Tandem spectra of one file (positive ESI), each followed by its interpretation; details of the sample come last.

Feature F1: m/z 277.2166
277.2165|999 = C18H29O2+ precursor
81.0701|837 = C6H9+ (C12H20O2 lost)
93.0700|805 = C7H9+ (C11H20O2 lost)
95.0857|676 = C7H11+ (C11H18O2 lost)
135.1170|516 = C10H15+ (C8H14O2 lost)
79.0545|477 = C6H7+ (C12H22O2 lost)
67.0546|473 = C5H7+
121.1013|446
107.0857|444 = C8H11+ (C10H18O2 lost)
149.1327|329 = C11H17+ (C7H12O2 lost)
109.1014|294 = C8H13+ (C10H16O2 lost)
133.1014|287 = C10H13+ (C8H16O2 lost)
147.1171|237 = C11H15+ (C7H14O2 lost)
119.0858|233 = C9H11+ (C9H18O2 lost)
69.0703|230 = C5H9+
105.0701|229 = C8H9+ (C10H20O2 lost)
91.0543|171 = C7H7+ (C11H22O2 lost)
151.1120|167 = C10H15O+ (C8H14O lost)
163.1119|162 = C11H15O+ (C7H14O lost)
131.0856|157 = C10H11+ (C8H18O2 lost)
161.1326|149 = C12H17+ (C6H12O2 lost)
83.0858|140 = C6H11+ (C12H18O2 lost)
145.1014|135 = C11H13+ (C7H16O2 lost)
57.0704|130 = C4H9+
55.0548|129 = C4H7+
173.1327|127 = C13H17+ (C5H12O2 lost)
259.2066|117 = C18H27O+ (H2O lost)
159.1171|115 = C12H15+ (C6H14O2 lost)
Interpretation: The ion is C18H29O2+. (p = 1.00). Retention time: 207 s.

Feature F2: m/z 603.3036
313.1761|999 = C15H25N2O5+
116.0707|814 = C5H10NO2+
263.1393|729 = C14H19N2O3+
120.0809|521 = C8H10N+
227.1029|451 = C10H15N2O4+
200.0919|428 = C9H14NO4+
341.1712|326 = C16H25N2O6+
86.0966|325 = C5H12N+
180.1021|305 = C10H14NO2+
228.0870|259 = C10H14NO5+
314.1795|170
295.1655|160 = C15H23N2O4+
301.1550|160 = C17H21N2O3+
70.0655|156 = C4H8N+
182.0814|153 = C9H12NO3+
264.1429|122
269.1498|105 = C13H21N2O4+
255.1495|105 = C16H19N2O+
210.0763|91 = C10H12NO4+
184.0606|67 = C8H10NO4+
251.1392|66 = C13H19N2O3+
154.0864|61 = C8H12NO2+
342.1747|60
147.0442|55 = C9H7O2+
122.0602|53 = C7H8NO+
351.0863|49
323.0915|47 = C19H15O5+
228.1053|47
Interpretation: Likely formula C30H42N4O9 ([M+H]+, ion C30H43N4O9+). (p = 0.94). Retention time: 208 s.

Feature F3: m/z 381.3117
72.0812|999 = C4H10N+
381.3116|670 = C22H41N2O3+ precursor
363.3010|571 = C22H39N2O2+ (H2O lost)
232.1183|407
70.0655|359 = C4H8N+
346.2746|329 = C22H36NO2+ (H2O + NH3 lost)
85.0286|243 = C4H5O2+
81.0701|163 = C6H9+
364.3046|154
95.0856|149 = C7H11+
257.1903|142
119.0857|137 = C9H11+
161.1327|130 = C12H17+
93.0700|126 = C7H9+
60.0813|125 = C3H10N+
67.0547|103 = C5H7+
91.0543|99 = C7H7+
135.1170|94 = C10H15+
121.1014|93
347.2781|89
105.0700|86 = C8H9+
79.0545|85 = C6H7+
131.0857|81 = C10H11+
364.2845|79 = C22H38NO3+ (NH3 lost)
109.1013|77 = C8H13+
113.0598|75 = C6H9O2+
133.1014|72 = C10H13+
229.1955|66
Interpretation: The ion is C22H41N2O3+. (p = 0.91). Retention time: 235 s.

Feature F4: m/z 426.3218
277.2165|999 = C18H29O2+ (C6H15NO3 lost)
355.2635|838 = C24H35O2+ (H9NO3 lost)
81.0701|593 = C6H9+
95.0856|513 = C7H11+
109.1013|486 = C8H13+
67.0546|387 = C5H7+
195.1381|377 = C12H19O2+
121.1013|374
93.0700|359 = C7H9+
295.2272|352 = C18H31O3+ (C6H13NO2 lost)
377.1998|339
373.2744|334 = C24H37O3+ (2 H2O + NH3 lost)
135.1170|332 = C10H15+
107.0856|327 = C8H11+
359.1892|299
125.0962|299 = C8H13O+
149.1326|298 = C11H17+
173.1174|298 = C9H17O3+
309.2426|298 = C19H33O3+ (C5H11NO2 lost)
133.1013|285 = C10H13+
119.0857|275 = C9H11+
187.1330|273 = C10H19O3+
147.1171|245 = C11H15+
159.1170|241 = C12H15+
69.0703|234 = C5H9+
86.0966|234
155.1067|234 = C9H15O2+
139.1119|226 = C9H15O+
Interpretation: The ion is C24H44NO5+. (p = 0.99). Retention time: 238 s.

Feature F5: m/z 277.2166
81.0701|999 = C6H9+ (C12H20O2 lost)
219.0573|939
95.0856|825 = C7H11+ (C11H18O2 lost)
277.2166|708 = C18H29O2+ precursor
67.0546|614 = C5H7+
135.1170|489 = C10H15+ (C8H14O2 lost)
121.1014|479
93.0700|476 = C7H9+ (C11H20O2 lost)
109.1014|449 = C8H13+ (C10H16O2 lost)
107.0856|357 = C8H11+ (C10H18O2 lost)
79.0545|234 = C6H7+ (C12H22O2 lost)
69.0703|223 = C5H9+
133.1013|218 = C10H13+ (C8H16O2 lost)
149.1327|210 = C11H17+ (C7H12O2 lost)
119.0857|182 = C9H11+ (C9H18O2 lost)
123.1171|175 = C9H15+ (C9H14O2 lost)
105.0700|171 = C8H9+ (C10H20O2 lost)
201.0464|140
147.1173|138 = C11H15+ (C7H14O2 lost)
83.0857|137 = C6H11+ (C12H18O2 lost)
99.0805|137 = C6H11O+ (C12H18O lost)
91.0543|119 = C7H7+ (C11H22O2 lost)
161.1324|114 = C12H17+ (C6H12O2 lost)
97.0650|114 = C6H9O+ (C12H20O lost)
159.1171|111 = C12H15+ (C6H14O2 lost)
171.1379|111 = C10H19O2+ (C8H10 lost)
173.1327|100 = C13H17+ (C5H12O2 lost)
131.0856|100 = C10H11+ (C8H18O2 lost)
Interpretation: The ion is C18H29O2+. (p = 1.00). Retention time: 241 s.

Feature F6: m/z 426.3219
355.2635|999 = C24H35O2+ (H9NO3 lost)
373.2741|351 = C24H37O3+ (2 H2O + NH3 lost)
356.2668|273
374.2774|94
213.1640|77 = C16H21+
81.0701|70 = C6H9+
95.0856|69 = C7H11+
159.1170|67 = C12H15+
337.2528|66 = C24H33O+ (H11NO4 lost)
145.1013|63 = C11H13+
147.1170|57 = C11H15+
107.0857|57 = C8H11+
245.1539|53
319.2422|48
121.1013|46
161.1326|46 = C12H17+
105.0700|45 = C8H9+
119.0856|44 = C9H11+
109.1014|43
133.1013|43 = C10H13+
93.0700|42 = C7H9+
85.0286|38
227.1432|36 = C16H19O+ (C8H25NO4 lost)
227.1796|34 = C17H23+ (C7H21NO5 lost)
135.1170|34 = C10H15+
199.1483|34 = C15H19+
277.2166|32
209.1326|32 = C16H17+
Interpretation: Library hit: cholic acid; C24H40O5; [M+NH4]+; CC(CCC(=O)O)C1CCC2C3C(O)CC4CC(O)CCC4(C)C3CC(O)C12C. Regioisomers cannot be ruled out by MS2. Class: Steroids and steroid derivatives. Retention time: 248 s.

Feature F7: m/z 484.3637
413.3057|999 = C27H41O3+ (H9NO3 lost)
431.3162|334 = C27H43O4+ (2 H2O + NH3 lost)
414.3089|296
159.1171|157 = C12H15+
145.1014|143 = C11H13+
95.0856|120 = C7H11+
213.1640|119 = C16H21+
432.3194|112
227.1797|108 = C17H23+
81.0702|104 = C6H9+
395.2949|99 = C27H39O2+ (H11NO4 lost)
147.1171|98 = C11H15+
135.1170|93 = C10H15+
133.1014|90 = C10H13+
107.0857|82 = C8H11+
161.1328|82 = C12H17+
109.1013|81 = C8H13+
93.0701|81 = C7H9+
105.0701|78 = C8H9+
121.1014|76
241.1955|75 = C18H25+
173.1327|70 = C13H17+
285.1852|69
119.0857|66 = C9H11+
253.1956|59 = C19H25+
199.1484|58 = C15H19+
255.2112|56 = C19H27+
67.0547|46
Interpretation: Level 3: related to the [M+NH4]+ ion of trihydroxycholestanoic acid, CC(CCCC(C)C1CCC2C3C(O)CC4CC(O)CCC4(C)C3CC(O)C12C)C(=O)O, with +O (+15.9949 Da). Likely C27H46O6, observed as [M+NH4]+. Suggests an extra oxygen (hydroxylated or oxidized form). The formula is firmer than the structure. Retention time: 250 s.

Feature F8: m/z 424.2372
95.0857|999 = C7H11+
81.0701|857 = C6H9+
126.0221|725
109.1013|650 = C8H13+
93.0700|544 = C7H9+
107.0856|524 = C8H11+
121.1013|482
133.1014|482 = C10H13+
84.0810|476
67.0547|468 = C5H7+
105.0700|462 = C8H9+
135.1169|444 = C10H15+
159.1172|371 = C12H15+
277.2169|367 = C18H29O2+ (CH9NO5S lost)
119.0857|349 = C9H11+
353.2480|343
149.1326|335 = C11H17+
97.1013|332 = C7H13+
147.1171|330 = C11H15+
193.1226|328 = C12H17O2+
125.0962|314 = C8H13O+
165.0914|297 = C10H13O2+
85.0286|276 = C4H5O2+
145.1014|252 = C11H13+
151.0754|250 = C9H11O2+
151.1119|249 = C10H15O+
83.0858|248 = C6H11+
71.0859|246 = C5H11+
Interpretation: Formula only (level 4): ion C19H38NO7S+; adduct uncertain. Retention time: 253 s.

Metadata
Sample origin: Mus musculus
Mass spectrometer: Q Exactive
Material: feces
Method: C18 positive mode DDA Q Exactive
Study: Maternal Infant Mouse Antibiotics
Accession: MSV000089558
